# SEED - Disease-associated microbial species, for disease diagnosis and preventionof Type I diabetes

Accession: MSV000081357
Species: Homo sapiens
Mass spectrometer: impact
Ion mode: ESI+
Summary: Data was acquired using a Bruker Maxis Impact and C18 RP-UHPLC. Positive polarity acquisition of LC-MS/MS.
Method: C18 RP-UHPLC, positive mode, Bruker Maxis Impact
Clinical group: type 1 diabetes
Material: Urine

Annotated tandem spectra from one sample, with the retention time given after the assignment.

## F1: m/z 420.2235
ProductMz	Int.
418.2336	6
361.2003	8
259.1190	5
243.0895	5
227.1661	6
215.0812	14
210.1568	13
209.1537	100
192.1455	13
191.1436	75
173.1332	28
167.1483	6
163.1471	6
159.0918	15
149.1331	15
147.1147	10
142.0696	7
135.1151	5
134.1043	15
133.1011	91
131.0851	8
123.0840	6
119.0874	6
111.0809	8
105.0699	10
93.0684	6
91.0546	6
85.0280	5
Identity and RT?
Likely formula C19H30O9 ([M+NH4]+, ion C19H34NO9+). RT 4.3 min.
Assigned peaks: 85.0280 C4H5O2+; 91.0546 C7H7+; 105.0699 C8H9+; 111.0809 C7H11O+; 131.0851 C10H11+; 133.1011 C10H13+; 149.1331 C11H17+; 173.1332 C13H17+; 191.1436 C13H19O+; 209.1537 C13H21O2+; 259.1190 C12H19O6+ loss of C7H15NO3

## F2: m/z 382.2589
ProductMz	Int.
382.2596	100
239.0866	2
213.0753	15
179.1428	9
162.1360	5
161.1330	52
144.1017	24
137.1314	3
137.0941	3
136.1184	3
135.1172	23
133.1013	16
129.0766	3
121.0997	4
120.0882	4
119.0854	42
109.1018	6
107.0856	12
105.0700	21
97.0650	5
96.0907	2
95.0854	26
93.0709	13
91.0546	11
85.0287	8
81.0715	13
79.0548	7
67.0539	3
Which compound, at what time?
Composition C21H36NO5+; not identified further. RT 4.7 min.
Assigned peaks: 67.0539 C5H7+; 79.0548 C6H7+; 85.0287 C4H5O2+; 91.0546 C7H7+; 93.0709 C7H9+; 95.0854 C7H11+; 97.0650 C6H9O+; 105.0700 C8H9+; 107.0856 C8H11+; 109.1018 C8H13+; 119.0854 C9H11+; 133.1013 C10H13+; 135.1172 C10H15+; 144.1017 C7H14NO2+; 161.1330 C12H17+; 179.1428 C12H19O+; 213.0753 C10H13O5+ loss of C11H23N; 382.2596 precursor

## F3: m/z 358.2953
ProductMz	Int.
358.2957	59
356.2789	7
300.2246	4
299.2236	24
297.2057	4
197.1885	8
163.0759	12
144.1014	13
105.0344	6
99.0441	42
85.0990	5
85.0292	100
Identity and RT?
Lipid: CAR 13:0 (C20H39NO4, [M+H]+). RT 5.8 min.
Assigned peaks: 85.0292 C4H5O2+; 99.0441 C5H7O2+; 105.0344 C7H5O+; 144.1014 C7H14NO2+; 163.0759 C10H11O2+ loss of C10H29NO2; 358.2957 precursor

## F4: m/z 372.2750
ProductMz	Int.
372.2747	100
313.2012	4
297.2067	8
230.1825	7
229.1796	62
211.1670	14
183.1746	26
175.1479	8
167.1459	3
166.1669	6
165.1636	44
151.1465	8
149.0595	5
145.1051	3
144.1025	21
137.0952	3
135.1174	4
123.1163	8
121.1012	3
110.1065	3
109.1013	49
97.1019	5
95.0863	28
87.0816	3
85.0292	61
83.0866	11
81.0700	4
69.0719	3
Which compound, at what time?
[M+H]+ of CAR 13:1;O, C20H37NO5 (rule-based lipid annotation). RT 4.3 min.
Assigned peaks: 81.0700 C6H9+; 83.0866 C6H11+; 85.0292 C4H5O2+; 87.0816 C5H11O+; 95.0863 C7H11+; 97.1019 C7H13+; 109.1013 C8H13+; 121.1012 C9H13+; 123.1163 C9H15+; 135.1174 C10H15+; 144.1025 C7H14NO2+; 149.0595 C9H9O2+; 165.1636 C12H21+; 175.1479 C13H19+ loss of C7H19NO5; 183.1746 C12H23O+ loss of C8H15NO4; 229.1796 C13H25O3+ loss of C7H13NO2; 297.2067 C17H29O4+ loss of C3H9NO; 313.2012 C17H29O5+ loss of C3H9N; 372.2747 precursor

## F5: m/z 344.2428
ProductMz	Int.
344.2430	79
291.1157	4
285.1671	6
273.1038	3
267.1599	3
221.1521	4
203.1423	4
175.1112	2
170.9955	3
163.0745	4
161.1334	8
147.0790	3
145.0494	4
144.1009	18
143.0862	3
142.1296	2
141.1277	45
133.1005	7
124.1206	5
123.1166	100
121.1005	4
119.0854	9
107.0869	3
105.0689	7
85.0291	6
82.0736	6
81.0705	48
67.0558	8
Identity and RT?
Composition C18H34NO5+; not identified further. RT 4.2 min.
Assigned peaks: 81.0705 C6H9+; 85.0291 C4H5O2+; 119.0854 C9H11+; 123.1166 C9H15+; 133.1005 C10H13+; 141.1277 C9H17O+; 145.0494 C6H9O4+ loss of C12H25NO; 161.1334 C12H17+ loss of C6H17NO5; 344.2430 precursor

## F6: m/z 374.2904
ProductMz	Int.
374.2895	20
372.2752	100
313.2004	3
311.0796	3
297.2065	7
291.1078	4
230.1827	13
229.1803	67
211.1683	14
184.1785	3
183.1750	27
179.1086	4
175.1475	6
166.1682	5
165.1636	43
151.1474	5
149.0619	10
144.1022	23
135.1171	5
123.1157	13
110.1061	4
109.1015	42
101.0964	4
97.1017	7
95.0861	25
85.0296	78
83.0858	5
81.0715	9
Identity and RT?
[M+H]+ of CAR 13:0;O, C20H39NO5 (rule-based lipid annotation). The places of the oxygens and of any double bond are not determined. RT 4.3 min.
Assigned peaks: 83.0858 C6H11+; 95.0861 C7H11+; 97.1017 C7H13+; 109.1015 C8H13+; 135.1171 C10H15+; 144.1022 C7H14NO2+; 151.1474 C11H19+; 165.1636 C12H21+; 175.1475 C13H19+ loss of C7H21NO5; 183.1750 C12H23O+ loss of C8H17NO4; 229.1803 C13H25O3+ loss of C7H15NO2; 297.2065 C17H29O4+ loss of C3H11NO; 374.2895 precursor
